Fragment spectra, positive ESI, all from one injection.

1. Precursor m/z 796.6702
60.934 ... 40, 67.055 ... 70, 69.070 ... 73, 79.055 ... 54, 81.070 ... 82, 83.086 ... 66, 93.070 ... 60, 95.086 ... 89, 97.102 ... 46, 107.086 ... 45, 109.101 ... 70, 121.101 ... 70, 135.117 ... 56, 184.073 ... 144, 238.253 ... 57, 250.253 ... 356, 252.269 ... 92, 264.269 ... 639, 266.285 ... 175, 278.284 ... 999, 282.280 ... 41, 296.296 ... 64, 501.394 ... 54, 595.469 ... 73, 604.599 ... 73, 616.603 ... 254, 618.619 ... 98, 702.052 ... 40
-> hexosylceramide; HexCer 41:2;O2; C47H89NO8; [M+H]+. Sum composition; the individual chains are not resolved. tR 12.4 min.
Peak assignments: 67.055: C5H7+; 69.070: C5H9+; 79.055: C6H7+; 81.070: C6H9+; 83.086: C6H11+; 93.070: C7H9+; 95.086: C7H11+; 97.102: C7H13+; 107.086: C8H11+; 109.101: C8H13+; 121.101: C9H13+; 135.117: C10H15+; 250.253: C17H32N+; 252.269: C17H34N+; 264.269: C18H34N+; 266.285: C18H36N+; 278.284: C19H36N+; 282.280: C18H36NO+; 296.296: C19H38NO+; 616.603: C41H78NO2+; 618.619: C41H80NO2+

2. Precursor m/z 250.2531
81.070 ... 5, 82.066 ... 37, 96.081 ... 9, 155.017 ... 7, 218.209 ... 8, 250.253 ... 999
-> The ion is C17H32N+. Confidence 0.97. tR 12.4 min.
Peak assignments: 81.070: C6H9+; 82.066: C5H8N+; 96.081: C6H10N+; 250.253: C17H32N+ precursor

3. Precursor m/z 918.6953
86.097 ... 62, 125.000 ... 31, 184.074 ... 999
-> Lipid: PC 46:6 (C54H96NO8P, [M+H]+). tR 12.4 min.
Peak assignments: 86.097: C5H12N+; 184.074: C5H15NO4P+

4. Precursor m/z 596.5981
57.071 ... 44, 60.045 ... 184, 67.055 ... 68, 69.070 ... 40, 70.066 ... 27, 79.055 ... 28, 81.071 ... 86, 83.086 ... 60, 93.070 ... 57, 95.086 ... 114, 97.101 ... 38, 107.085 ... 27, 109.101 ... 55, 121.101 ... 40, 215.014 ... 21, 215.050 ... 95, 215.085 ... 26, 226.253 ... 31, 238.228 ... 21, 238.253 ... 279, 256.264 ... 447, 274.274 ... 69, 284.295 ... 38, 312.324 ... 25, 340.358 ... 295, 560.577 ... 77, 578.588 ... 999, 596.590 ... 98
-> Likely formula C38H77NO3 ([M+H]+, ion C38H78NO3+). Confidence 0.97. tR 12.4 min.
Peak assignments: 57.071: C4H9+; 60.045: C2H6NO+; 67.055: C5H7+; 81.071: C6H9+; 83.086: C6H11+; 93.070: C7H9+; 95.086: C7H11+; 109.101: C8H13+; 121.101: C9H13+; 238.253: C16H32N+; 256.264: C16H34NO+; 274.274: C16H36NO2+; 340.358: C22H46NO+; 560.577: C38H74NO+ (loss of 2 H2O); 578.588: C38H76NO2+ (loss of H2O)

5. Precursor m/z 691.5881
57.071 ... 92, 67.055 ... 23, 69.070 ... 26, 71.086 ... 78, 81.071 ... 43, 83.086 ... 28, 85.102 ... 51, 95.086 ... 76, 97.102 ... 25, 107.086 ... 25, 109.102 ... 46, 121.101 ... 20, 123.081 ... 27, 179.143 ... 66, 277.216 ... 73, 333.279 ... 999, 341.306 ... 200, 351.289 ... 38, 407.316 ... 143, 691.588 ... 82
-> Likely formula C43H78O6 ([M+H]+, ion C43H79O6+). Confidence 0.91. tR 12.4 min.
Peak assignments: 57.071: C4H9+; 71.086: C5H11+; 81.071: C6H9+; 85.102: C6H13+; 95.086: C7H11+; 109.102: C8H13+; 179.143: C12H19O+; 333.279: C22H37O2+; 341.306: C21H41O3+; 407.316: C25H43O4+; 691.588: C43H79O6+ precursor

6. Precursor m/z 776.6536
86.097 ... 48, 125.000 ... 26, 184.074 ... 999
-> [M+H]+ of PC O-36:0, C44H90NO7P (rule-based lipid annotation). tR 12.4 min.
Peak assignments: 86.097: C5H12N+; 184.074: C5H15NO4P+

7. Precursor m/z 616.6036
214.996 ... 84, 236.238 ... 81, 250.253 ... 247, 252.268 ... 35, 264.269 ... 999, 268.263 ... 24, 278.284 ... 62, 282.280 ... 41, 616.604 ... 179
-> Fragments are those of a ceramide. Mass fits Cer 18:1;O2/23:1, C41H79NO3, as [M+H-H2O]+. tR 12.5 min.
Peak assignments: 236.238: C16H30N+; 250.253: C17H32N+; 264.269: C18H34N+; 278.284: C19H36N+; 282.280: C18H36NO+; 616.604: C41H78NO2+ precursor

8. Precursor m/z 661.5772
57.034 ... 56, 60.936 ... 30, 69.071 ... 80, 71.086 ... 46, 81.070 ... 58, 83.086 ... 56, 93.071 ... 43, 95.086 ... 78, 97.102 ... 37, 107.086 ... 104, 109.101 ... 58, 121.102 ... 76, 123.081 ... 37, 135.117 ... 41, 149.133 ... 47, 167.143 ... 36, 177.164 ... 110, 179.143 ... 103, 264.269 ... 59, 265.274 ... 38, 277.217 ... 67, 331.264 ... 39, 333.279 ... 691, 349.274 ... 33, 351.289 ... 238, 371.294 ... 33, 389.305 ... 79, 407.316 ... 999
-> Ion formula probably C42H77O5+. Confidence 0.69. tR 12.5 min.
Peak assignments: 57.034: C3H5O+; 69.071: C5H9+; 71.086: C5H11+; 81.070: C6H9+; 83.086: C6H11+; 93.071: C7H9+; 95.086: C7H11+; 107.086: C8H11+; 109.101: C8H13+; 121.102: C9H13+; 135.117: C10H15+; 149.133: C11H17+; 177.164: C13H21+; 179.143: C12H19O+; 277.217: C18H29O2+; 333.279: C22H37O2+; 351.289: C22H39O3+; 389.305: C25H41O3+; 407.316: C25H43O4+

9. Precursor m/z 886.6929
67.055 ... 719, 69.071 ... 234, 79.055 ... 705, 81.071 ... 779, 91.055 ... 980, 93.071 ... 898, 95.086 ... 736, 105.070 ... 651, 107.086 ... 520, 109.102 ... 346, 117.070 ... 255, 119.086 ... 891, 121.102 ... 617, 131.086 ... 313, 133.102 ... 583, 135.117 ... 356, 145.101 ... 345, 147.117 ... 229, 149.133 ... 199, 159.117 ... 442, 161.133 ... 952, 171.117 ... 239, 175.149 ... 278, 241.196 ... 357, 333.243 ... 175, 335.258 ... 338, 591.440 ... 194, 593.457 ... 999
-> Level 3: TG 54:11 | C57H88O6 | [M+NH4]+. Sum composition; the individual chains are not resolved. tR 12.5 min.
Peak assignments: 67.055: C5H7+; 69.071: C5H9+; 79.055: C6H7+; 81.071: C6H9+; 91.055: C7H7+; 93.071: C7H9+; 95.086: C7H11+; 105.070: C8H9+; 107.086: C8H11+; 109.102: C8H13+; 117.070: C9H9+; 119.086: C9H11+; 121.102: C9H13+; 131.086: C10H11+; 133.102: C10H13+; 135.117: C10H15+; 145.101: C11H13+; 147.117: C11H15+; 149.133: C11H17+; 159.117: C12H15+; 161.133: C12H17+; 171.117: C13H15+; 175.149: C13H19+; 241.196: C18H25+; 333.243: C21H33O3+; 335.258: C21H35O3+; 593.457: C39H61O4+

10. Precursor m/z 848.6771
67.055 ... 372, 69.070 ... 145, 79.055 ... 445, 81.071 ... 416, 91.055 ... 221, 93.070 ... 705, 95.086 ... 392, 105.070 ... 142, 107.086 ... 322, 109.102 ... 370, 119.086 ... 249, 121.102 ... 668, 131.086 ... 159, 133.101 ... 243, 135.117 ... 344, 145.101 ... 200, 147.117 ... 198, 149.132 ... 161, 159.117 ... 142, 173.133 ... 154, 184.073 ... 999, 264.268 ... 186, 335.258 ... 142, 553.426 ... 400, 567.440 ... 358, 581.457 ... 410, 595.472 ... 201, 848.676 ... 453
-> Precursor ion composition C54H90NO6+; no structure assigned. tR 12.5 min.
Peak assignments: 67.055: C5H7+; 69.070: C5H9+; 79.055: C6H7+; 81.071: C6H9+; 91.055: C7H7+; 93.070: C7H9+; 95.086: C7H11+; 105.070: C8H9+; 107.086: C8H11+; 109.102: C8H13+; 119.086: C9H11+; 121.102: C9H13+; 131.086: C10H11+; 133.101: C10H13+; 135.117: C10H15+; 145.101: C11H13+; 147.117: C11H15+; 149.132: C11H17+; 159.117: C12H15+; 173.133: C13H17+; 184.073: C9H12O4+•; 335.258: C21H35O3+; 553.426: C36H57O4+; 581.457: C38H61O4+; 848.676: C54H90NO6+ precursor

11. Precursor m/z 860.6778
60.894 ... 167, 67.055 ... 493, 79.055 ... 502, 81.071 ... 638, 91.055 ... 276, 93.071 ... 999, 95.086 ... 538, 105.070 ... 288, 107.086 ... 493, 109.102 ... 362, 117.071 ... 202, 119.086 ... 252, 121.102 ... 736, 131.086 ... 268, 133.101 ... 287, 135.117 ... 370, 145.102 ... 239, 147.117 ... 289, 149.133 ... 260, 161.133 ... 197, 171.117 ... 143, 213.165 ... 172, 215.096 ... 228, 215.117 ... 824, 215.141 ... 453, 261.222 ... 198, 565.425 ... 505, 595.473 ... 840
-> The ion is C55H90NO6+. Confidence 0.99. tR 12.6 min.
Peak assignments: 67.055: C5H7+; 79.055: C6H7+; 81.071: C6H9+; 91.055: C7H7+; 93.071: C7H9+; 95.086: C7H11+; 105.070: C8H9+; 107.086: C8H11+; 109.102: C8H13+; 117.071: C9H9+; 119.086: C9H11+; 121.102: C9H13+; 131.086: C10H11+; 133.101: C10H13+; 135.117: C10H15+; 145.102: C11H13+; 147.117: C11H15+; 149.133: C11H17+; 161.133: C12H17+; 171.117: C13H15+; 213.165: C16H21+; 215.096: C13H13NO2+•; 261.222: C18H29O+; 565.425: C37H57O4+; 595.473: C39H63O4+

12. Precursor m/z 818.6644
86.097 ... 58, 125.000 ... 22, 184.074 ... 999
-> Level 3: PC 38:0 | C46H92NO8P | [M+H]+. tR 12.6 min.
Peak assignments: 86.097: C5H12N+; 184.074: C5H15NO4P+

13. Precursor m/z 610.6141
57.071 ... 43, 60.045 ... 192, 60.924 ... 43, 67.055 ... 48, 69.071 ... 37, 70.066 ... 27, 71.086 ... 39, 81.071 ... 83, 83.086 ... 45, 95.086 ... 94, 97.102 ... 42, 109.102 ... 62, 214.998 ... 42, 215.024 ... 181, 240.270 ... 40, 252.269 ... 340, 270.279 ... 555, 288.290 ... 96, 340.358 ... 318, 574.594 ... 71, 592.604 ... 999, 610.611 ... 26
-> Likely formula C39H79NO3 ([M+H]+, ion C39H80NO3+). Confidence 0.96. tR 12.6 min.
Peak assignments: 57.071: C4H9+; 60.045: C2H6NO+; 67.055: C5H7+; 81.071: C6H9+; 83.086: C6H11+; 95.086: C7H11+; 97.102: C7H13+; 109.102: C8H13+; 252.269: C17H34N+; 270.279: C17H36NO+; 288.290: C17H38NO2+; 340.358: C22H46NO+; 574.594: C39H76NO+ (loss of 2 H2O); 592.604: C39H78NO2+ (loss of H2O); 610.611: C39H80NO3+ precursor

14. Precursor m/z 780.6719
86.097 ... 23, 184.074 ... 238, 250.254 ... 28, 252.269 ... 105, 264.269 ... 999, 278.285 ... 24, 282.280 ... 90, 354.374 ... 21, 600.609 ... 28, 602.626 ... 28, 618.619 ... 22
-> Likely formula C47H91NO8 ([M+H-H2O]+, ion C47H90NO7+). Confidence 0.97. tR 12.6 min.
Peak assignments: 184.074: C9H12O4+•; 252.269: C17H34N+; 264.269: C18H34N+; 282.280: C18H36NO+

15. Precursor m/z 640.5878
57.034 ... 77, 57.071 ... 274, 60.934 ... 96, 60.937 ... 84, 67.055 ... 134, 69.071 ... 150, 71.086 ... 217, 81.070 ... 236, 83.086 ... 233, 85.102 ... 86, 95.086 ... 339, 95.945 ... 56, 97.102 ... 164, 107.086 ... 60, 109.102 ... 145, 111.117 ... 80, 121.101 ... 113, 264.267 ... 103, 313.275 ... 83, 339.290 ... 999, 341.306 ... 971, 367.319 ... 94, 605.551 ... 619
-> DG 18:0_18:1, C39H74O5, [M+NH4]+; diacylglycerol by its class-specific fragments. Double-bond positions are not determined. tR 12.6 min.
Peak assignments: 57.034: C3H5O+; 57.071: C4H9+; 67.055: C5H7+; 69.071: C5H9+; 71.086: C5H11+; 81.070: C6H9+; 83.086: C6H11+; 85.102: C6H13+; 95.086: C7H11+; 97.102: C7H13+; 107.086: C8H11+; 109.102: C8H13+; 111.117: C8H15+; 121.101: C9H13+; 313.275: C19H37O3+; 339.290: C21H39O3+; 341.306: C21H41O3+; 605.551: C39H73O4+ (loss of H2O + NH3)

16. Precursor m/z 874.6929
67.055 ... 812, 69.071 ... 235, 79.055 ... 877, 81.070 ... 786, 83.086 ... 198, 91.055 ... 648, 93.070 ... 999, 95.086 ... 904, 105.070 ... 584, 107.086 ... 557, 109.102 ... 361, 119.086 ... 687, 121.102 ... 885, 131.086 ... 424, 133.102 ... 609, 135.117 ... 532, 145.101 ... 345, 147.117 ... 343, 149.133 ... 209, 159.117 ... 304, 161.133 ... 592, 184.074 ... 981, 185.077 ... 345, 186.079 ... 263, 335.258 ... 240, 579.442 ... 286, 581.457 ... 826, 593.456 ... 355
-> Level 4: C56H92NO6+. tR 12.6 min.
Peak assignments: 67.055: C5H7+; 69.071: C5H9+; 79.055: C6H7+; 81.070: C6H9+; 83.086: C6H11+; 91.055: C7H7+; 93.070: C7H9+; 95.086: C7H11+; 105.070: C8H9+; 107.086: C8H11+; 109.102: C8H13+; 119.086: C9H11+; 121.102: C9H13+; 131.086: C10H11+; 133.102: C10H13+; 135.117: C10H15+; 145.101: C11H13+; 147.117: C11H15+; 149.133: C11H17+; 159.117: C12H15+; 161.133: C12H17+; 184.074: C9H12O4+•; 579.442: C38H59O4+; 581.457: C38H61O4+; 593.456: C39H61O4+

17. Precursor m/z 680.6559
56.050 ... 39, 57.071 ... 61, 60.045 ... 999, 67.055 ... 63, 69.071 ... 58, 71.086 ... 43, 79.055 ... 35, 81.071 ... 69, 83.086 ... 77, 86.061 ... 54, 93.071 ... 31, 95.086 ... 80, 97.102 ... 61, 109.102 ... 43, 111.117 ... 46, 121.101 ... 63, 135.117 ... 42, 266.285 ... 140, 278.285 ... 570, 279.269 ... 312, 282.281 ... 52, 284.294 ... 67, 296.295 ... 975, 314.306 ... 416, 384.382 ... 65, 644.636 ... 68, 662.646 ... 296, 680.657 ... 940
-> The ion is C43H86NO4+. Confidence 1.00. tR 12.6 min.
Peak assignments: 57.071: C4H9+; 60.045: C2H6NO+; 67.055: C5H7+; 69.071: C5H9+; 71.086: C5H11+; 81.071: C6H9+; 83.086: C6H11+; 86.061: C4H8NO+; 95.086: C7H11+; 97.102: C7H13+; 109.102: C8H13+; 111.117: C8H15+; 121.101: C9H13+; 135.117: C10H15+; 266.285: C18H36N+; 278.285: C19H36N+; 279.269: C19H35O+; 282.281: C18H36NO+; 296.295: C19H38NO+; 314.306: C19H40NO2+; 644.636: C43H82NO2+ (loss of 2 H2O); 662.646: C43H84NO3+ (loss of H2O); 680.657: C43H86NO4+ precursor

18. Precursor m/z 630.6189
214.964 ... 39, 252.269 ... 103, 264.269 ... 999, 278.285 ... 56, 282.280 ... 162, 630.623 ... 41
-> Head-group and chain ions give ceramide: Cer 18:1;O2/24:1, C42H81NO3, [M+H-H2O]+. Double-bond positions are not determined. tR 12.7 min.
Peak assignments: 252.269: C17H34N+; 264.269: C18H34N+; 278.285: C19H36N+; 282.280: C18H36NO+; 630.623: C42H80NO2+ precursor

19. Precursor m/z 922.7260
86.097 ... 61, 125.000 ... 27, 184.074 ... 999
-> Lipid PC 46:4 (C54H100NO8P, [M+H]+); chains and positions are not fixed. Confidence 1.00. tR 12.7 min.
Peak assignments: 86.097: C5H12N+; 184.074: C5H15NO4P+

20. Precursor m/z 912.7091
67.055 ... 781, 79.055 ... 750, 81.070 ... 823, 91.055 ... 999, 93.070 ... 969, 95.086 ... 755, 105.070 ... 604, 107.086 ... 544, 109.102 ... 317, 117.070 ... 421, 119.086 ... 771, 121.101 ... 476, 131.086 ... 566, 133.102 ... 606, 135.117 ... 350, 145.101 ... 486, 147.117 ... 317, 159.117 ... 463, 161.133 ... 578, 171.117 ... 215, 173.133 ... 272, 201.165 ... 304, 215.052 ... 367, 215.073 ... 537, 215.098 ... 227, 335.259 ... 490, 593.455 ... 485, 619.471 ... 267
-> The ion is C59H94NO6+. Confidence 1.00. tR 12.7 min.
Peak assignments: 67.055: C5H7+; 79.055: C6H7+; 81.070: C6H9+; 91.055: C7H7+; 93.070: C7H9+; 95.086: C7H11+; 105.070: C8H9+; 107.086: C8H11+; 109.102: C8H13+; 117.070: C9H9+; 119.086: C9H11+; 121.101: C9H13+; 131.086: C10H11+; 133.102: C10H13+; 135.117: C10H15+; 145.101: C11H13+; 147.117: C11H15+; 159.117: C12H15+; 161.133: C12H17+; 171.117: C13H15+; 173.133: C13H17+; 201.165: C15H21+; 215.073: C16H9N+•; 335.259: C21H35O3+

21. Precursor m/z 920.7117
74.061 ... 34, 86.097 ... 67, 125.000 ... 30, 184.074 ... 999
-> Likely formula C54H98NO8P ([M+H]+, ion C54H99NO8P+). Confidence 0.99. tR 12.8 min.
Peak assignments: 86.097: C5H12N+; 184.074: C5H15NO4P+

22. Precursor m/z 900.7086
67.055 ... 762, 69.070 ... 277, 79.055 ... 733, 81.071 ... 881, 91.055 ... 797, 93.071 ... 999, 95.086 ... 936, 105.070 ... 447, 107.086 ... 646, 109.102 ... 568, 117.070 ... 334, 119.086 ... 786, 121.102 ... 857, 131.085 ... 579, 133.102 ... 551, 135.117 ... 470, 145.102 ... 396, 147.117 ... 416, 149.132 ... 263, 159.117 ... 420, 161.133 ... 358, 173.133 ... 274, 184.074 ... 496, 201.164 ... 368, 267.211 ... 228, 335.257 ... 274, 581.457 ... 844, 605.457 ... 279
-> triacylglycerol; TG 55:11; C58H90O6; [M+NH4]+. tR 12.8 min.
Peak assignments: 67.055: C5H7+; 69.070: C5H9+; 79.055: C6H7+; 81.071: C6H9+; 91.055: C7H7+; 93.071: C7H9+; 95.086: C7H11+; 105.070: C8H9+; 107.086: C8H11+; 109.102: C8H13+; 117.070: C9H9+; 119.086: C9H11+; 121.102: C9H13+; 131.085: C10H11+; 133.102: C10H13+; 135.117: C10H15+; 145.102: C11H13+; 147.117: C11H15+; 149.132: C11H17+; 159.117: C12H15+; 161.133: C12H17+; 173.133: C13H17+; 201.164: C15H21+; 267.211: C20H27+; 581.457: C38H61O4+; 605.457: C40H61O4+

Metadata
Sample origin: Danio rerio
Mass spectrometer: Thermo Q Exactive HF-X Orbitrap
Preparation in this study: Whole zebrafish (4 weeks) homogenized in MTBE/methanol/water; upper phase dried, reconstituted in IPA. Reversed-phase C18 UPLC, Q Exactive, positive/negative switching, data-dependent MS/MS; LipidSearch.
Run details: time: 4 weeks; genotype: tango2 mutant; material: muscle; method: reversed phase C18, positive/negative switching, lipidomics; chromatography: Reversed phase; ACQUITY UPLC BEH C18 (100 x 2.1mm,1.7um)
Title: Lipidomics of Tango2 Deficient and Wildtype Zebrafish Muscle Tissue
